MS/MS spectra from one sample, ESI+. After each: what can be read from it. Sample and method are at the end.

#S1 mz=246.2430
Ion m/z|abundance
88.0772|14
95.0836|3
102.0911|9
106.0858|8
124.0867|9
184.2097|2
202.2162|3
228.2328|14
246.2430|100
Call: Composition C14H32NO2+; not identified further. It comes off at 4.6 min.
Peak formulas, by exact mass: 202.2162 = C12H28NO+ loss of C2H4O; 228.2328 = C14H30NO+ loss of H2O; 246.2430 = C14H32NO2+ (precursor)

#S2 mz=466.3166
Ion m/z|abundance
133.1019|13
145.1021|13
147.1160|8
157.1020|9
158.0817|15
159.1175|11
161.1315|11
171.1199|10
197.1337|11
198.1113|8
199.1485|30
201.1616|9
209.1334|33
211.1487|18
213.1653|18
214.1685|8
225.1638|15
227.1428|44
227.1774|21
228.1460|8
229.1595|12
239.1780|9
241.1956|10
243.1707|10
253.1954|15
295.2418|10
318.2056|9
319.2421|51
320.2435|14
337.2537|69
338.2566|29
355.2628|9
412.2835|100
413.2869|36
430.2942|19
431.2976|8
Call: [M+H]+ of C26H43NO6. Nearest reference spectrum glycocholic acid, CC(CCC(=O)NCC(=O)O)C1CCC2C3C(O)CC4CC(O)CCC4(C)C3CC(O)C12C; the fit is partial, so an isomer is as likely. The spectrum does not separate it from glycohyocholic acid (CC(CCC(=O)NCC(=O)O)C1CCC2C3C(O)C(O)C4CC(O)CCC4(C)C3CCC12C). (Steroids and steroid derivatives). It comes off at 4.8 min.
Peak formulas, by exact mass: 133.1019 = C10H13+; 145.1021 = C11H13+; 157.1020 = C12H13+; 158.0817 = C7H12NO3+; 159.1175 = C12H15+; 197.1337 = C15H17+; 199.1485 = C15H19+; 209.1334 = C16H17+; 211.1487 = C16H19+; 225.1638 = C17H21+; 227.1428 = C16H19O+; 229.1595 = C16H21O+; 241.1956 = C18H25+; 253.1954 = C19H25+; 319.2421 = C24H31+; 337.2537 = C24H33O+; 412.2835 = C23H40O6+•

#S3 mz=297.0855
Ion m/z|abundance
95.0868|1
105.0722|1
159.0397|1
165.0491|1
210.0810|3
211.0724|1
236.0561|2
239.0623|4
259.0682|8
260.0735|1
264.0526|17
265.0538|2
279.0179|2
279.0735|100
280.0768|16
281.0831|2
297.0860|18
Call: Neutral formula C14H11F3N2O2 ([M+H]+); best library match Flunixin, SMILES Cc1c(Nc2ncccc2C(=O)O)cccc1C(F)(F)F. Class: Benzenoids > Benzene and substituted derivatives. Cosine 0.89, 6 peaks. It comes off at 4.8 min.
Peak formulas, by exact mass: 211.0724 = C12H10F3+ loss of C2H2N2O2; 239.0623 = C11H9F2N2O2+ loss of C3H3F; 259.0682 = C14H9F2N2O+ loss of H3FO; 279.0735 = C14H10F3N2O+ loss of H2O; 297.0860 = C14H12F3N2O2+ (precursor)

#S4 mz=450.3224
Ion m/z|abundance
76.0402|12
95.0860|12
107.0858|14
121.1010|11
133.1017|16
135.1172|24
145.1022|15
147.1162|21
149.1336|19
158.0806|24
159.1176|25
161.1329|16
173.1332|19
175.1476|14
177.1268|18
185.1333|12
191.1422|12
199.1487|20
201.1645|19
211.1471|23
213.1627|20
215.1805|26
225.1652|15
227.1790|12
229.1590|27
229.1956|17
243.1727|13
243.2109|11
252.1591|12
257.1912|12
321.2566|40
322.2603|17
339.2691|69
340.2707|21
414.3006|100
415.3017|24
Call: [M+H]+, C26H43NO5, CC(CCC(=O)NCC(=O)O)C1CCC2C3CCC4CC(O)CCC4(C)C3CC(O)C12C, glycodeoxycholic acid [level 2]. Compound class: Steroids and steroid derivatives. It comes off at 5.4 min.
Peak formulas, by exact mass: 107.0858 = C8H11+; 121.1010 = C9H13+; 133.1017 = C10H13+; 135.1172 = C10H15+; 145.1022 = C11H13+; 147.1162 = C11H15+; 149.1336 = C11H17+; 158.0806 = C7H12NO3+; 159.1176 = C12H15+; 161.1329 = C12H17+; 173.1332 = C13H17+; 175.1476 = C13H19+; 177.1268 = C12H17O+; 185.1333 = C14H17+; 199.1487 = C15H19+; 201.1645 = C15H21+; 215.1805 = C16H23+; 227.1790 = C17H23+; 229.1590 = C16H21O+; 229.1956 = C17H25+; 243.2109 = C18H27+; 252.1591 = C14H22NO3+; 257.1912 = C18H25O+; 339.2691 = C24H35O+; 414.3006 = C26H40NO3+ loss of 2 H2O

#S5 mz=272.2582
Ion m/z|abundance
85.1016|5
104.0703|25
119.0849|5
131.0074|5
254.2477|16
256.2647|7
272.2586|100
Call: Likely formula C16H33NO2 ([M+H]+, ion C16H34NO2+). It comes off at 5.5 min.
Peak formulas, by exact mass: 85.1016 = C6H13+; 104.0703 = C4H10NO2+; 119.0849 = C9H11+; 254.2477 = C16H32NO+ loss of H2O; 272.2586 = C16H34NO2+ (precursor)
Ranked candidates for C16H33NO2 [M+H]+: 2-(Dodecyldimethylammonio)acetate, CCCCCCCCCCCC[N+](C)(C)CC(=O)[O-]: 45%; 4-dodecyl-4-oxidomorpholin-4-ium, CCCCCCCCCCCC[N+]1([O-])CCOCC1: 6%; not listed: 49%

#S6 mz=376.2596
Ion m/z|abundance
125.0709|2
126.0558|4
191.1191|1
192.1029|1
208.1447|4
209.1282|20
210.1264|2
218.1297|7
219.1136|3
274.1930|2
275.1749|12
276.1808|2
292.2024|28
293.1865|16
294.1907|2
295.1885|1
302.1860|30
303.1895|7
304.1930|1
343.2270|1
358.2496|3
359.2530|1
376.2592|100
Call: Composition C21H34N3O3+; not identified further. It comes off at 5.5 min.
Peak formulas, by exact mass: 125.0709 = C6H9N2O+; 126.0558 = C6H8NO2+; 208.1447 = C11H18N3O+; 209.1282 = C11H17N2O2+; 218.1297 = C12H16N3O+; 219.1136 = C12H15N2O2+; 275.1749 = C16H23N2O2+; 292.2024 = C16H26N3O2+ loss of C5H8O; 293.1865 = C16H25N2O3+ loss of C5H9N; 302.1860 = C17H24N3O2+ loss of C4H10O; 358.2496 = C21H32N3O2+ loss of H2O; 376.2592 = C21H34N3O3+ (precursor)

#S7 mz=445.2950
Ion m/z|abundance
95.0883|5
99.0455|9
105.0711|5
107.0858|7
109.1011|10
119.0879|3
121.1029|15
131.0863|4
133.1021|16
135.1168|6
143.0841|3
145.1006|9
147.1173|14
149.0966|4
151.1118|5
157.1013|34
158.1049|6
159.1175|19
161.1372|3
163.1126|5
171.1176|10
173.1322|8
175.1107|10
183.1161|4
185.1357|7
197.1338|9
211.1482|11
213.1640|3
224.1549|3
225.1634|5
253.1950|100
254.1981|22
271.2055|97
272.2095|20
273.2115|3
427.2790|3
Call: Likely formula C27H40O5 ([M+H]+, ion C27H41O5+). It comes off at 6.4 min.
Peak formulas, by exact mass: 107.0858 = C8H11+; 109.1011 = C8H13+; 133.1021 = C10H13+; 135.1168 = C10H15+; 145.1006 = C11H13+; 147.1173 = C11H15+; 149.0966 = C10H13O+; 151.1118 = C10H15O+; 157.1013 = C12H13+; 159.1175 = C12H15+; 163.1126 = C11H15O+; 171.1176 = C13H15+; 173.1322 = C13H17+; 211.1482 = C16H19+; 225.1634 = C17H21+; 253.1950 = C19H25+; 271.2055 = C19H27O+

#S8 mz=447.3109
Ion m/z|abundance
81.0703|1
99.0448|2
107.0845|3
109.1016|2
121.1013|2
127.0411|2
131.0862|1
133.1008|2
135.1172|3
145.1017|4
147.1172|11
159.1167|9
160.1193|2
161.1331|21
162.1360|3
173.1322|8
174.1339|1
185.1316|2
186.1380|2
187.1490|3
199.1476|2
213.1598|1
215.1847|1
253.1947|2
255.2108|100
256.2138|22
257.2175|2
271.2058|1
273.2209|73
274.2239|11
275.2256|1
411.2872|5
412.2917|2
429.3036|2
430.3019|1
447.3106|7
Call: Composition C27H43O5+; not identified further. Class: Steroids and steroid derivatives. It comes off at 6.7 min.
Peak formulas, by exact mass: 147.1172 = C11H15+; 159.1167 = C12H15+; 161.1331 = C12H17+; 173.1322 = C13H17+; 255.2108 = C19H27+; 273.2209 = C19H29O+; 447.3106 = C27H43O5+ (precursor)

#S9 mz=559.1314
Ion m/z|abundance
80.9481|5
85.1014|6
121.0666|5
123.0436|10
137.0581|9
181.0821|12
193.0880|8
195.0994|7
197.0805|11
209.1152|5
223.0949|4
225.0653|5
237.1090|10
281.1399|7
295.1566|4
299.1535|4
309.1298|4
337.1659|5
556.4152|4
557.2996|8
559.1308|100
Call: Formula C22H19FN8O9 ([M+H]+), rings plus double bonds: 17. No structure assigned. It comes off at 8.3 min.
Peak formulas, by exact mass: 85.1014 = C6H13+; 121.0666 = C5H10FO2+; 197.0805 = C10H13O4+; 281.1399 = C16H17N4O+; 559.1308 = C22H20FN8O9+ (precursor)

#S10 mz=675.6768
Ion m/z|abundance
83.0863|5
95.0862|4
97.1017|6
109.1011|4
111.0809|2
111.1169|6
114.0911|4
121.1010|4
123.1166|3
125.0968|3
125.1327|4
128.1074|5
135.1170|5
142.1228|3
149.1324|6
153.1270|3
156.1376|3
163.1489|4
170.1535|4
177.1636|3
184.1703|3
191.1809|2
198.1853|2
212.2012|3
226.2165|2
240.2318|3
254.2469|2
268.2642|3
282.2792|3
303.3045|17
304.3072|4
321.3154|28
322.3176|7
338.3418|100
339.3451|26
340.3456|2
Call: Composition C44H87N2O2+; not identified further. Class: Fatty Acyls. It comes off at 9.1 min.
Peak formulas, by exact mass: 83.0863 = C6H11+; 97.1017 = C7H13+; 111.1169 = C8H15+; 121.1010 = C9H13+; 128.1074 = C7H14NO+; 135.1170 = C10H15+; 149.1324 = C11H17+; 163.1489 = C12H19+; 303.3045 = C22H39+; 321.3154 = C22H41O+; 338.3418 = C22H44NO+

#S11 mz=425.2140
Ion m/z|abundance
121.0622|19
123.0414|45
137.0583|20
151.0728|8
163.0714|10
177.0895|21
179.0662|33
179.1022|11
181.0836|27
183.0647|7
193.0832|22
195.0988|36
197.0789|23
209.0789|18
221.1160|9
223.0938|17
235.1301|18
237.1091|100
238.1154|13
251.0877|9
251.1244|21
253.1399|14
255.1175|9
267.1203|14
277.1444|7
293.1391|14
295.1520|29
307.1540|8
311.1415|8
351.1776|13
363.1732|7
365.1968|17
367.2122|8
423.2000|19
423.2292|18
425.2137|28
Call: Likely formula C20H34O8 ([M+Na]+, ion C20H34NaO8+). It comes off at 11.6 min.
Peak formulas, by exact mass: 121.0622 = C6H10NaO+; 137.0583 = C6H10NaO2+; 151.0728 = C7H12NaO2+; 177.0895 = C9H14NaO2+; 181.0836 = C8H14NaO3+; 183.0647 = C9H11O4+; 193.0832 = C9H14NaO3+; 195.0988 = C9H16NaO3+; 197.0789 = C8H14NaO4+; 209.0789 = C9H14NaO4+; 221.1160 = C11H18NaO3+; 223.0938 = C10H16NaO4+; 235.1301 = C12H20NaO3+; 237.1091 = C11H18NaO4+; 267.1203 = C12H20NaO5+; 295.1520 = C14H24NaO5+; 307.1540 = C17H23O5+; 351.1776 = C17H28NaO6+ loss of C3H6O2; 365.1968 = C20H29O6+ loss of H5NaO2; 367.2122 = C20H31O6+ loss of H3NaO2; 425.2137 = C20H34NaO8+ (precursor)

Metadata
Organism or sample type: Rhinoceros unicornis
Mass spectrometer: maXis
Preparation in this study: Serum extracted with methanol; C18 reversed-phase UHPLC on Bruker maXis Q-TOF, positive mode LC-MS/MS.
Study design: Serum metabolomes of three rhinoceros species (black, greater one-horned, southern white) were profiled by untargeted LC-MS/MS. Serum was analysed undigested and after in vitro digestion, with blanks, pools and standards as controls.
Sample metadata: extract: methanol; treatment: undigested; material: serum
Project: SD Zoo - Rhino serum - 2020
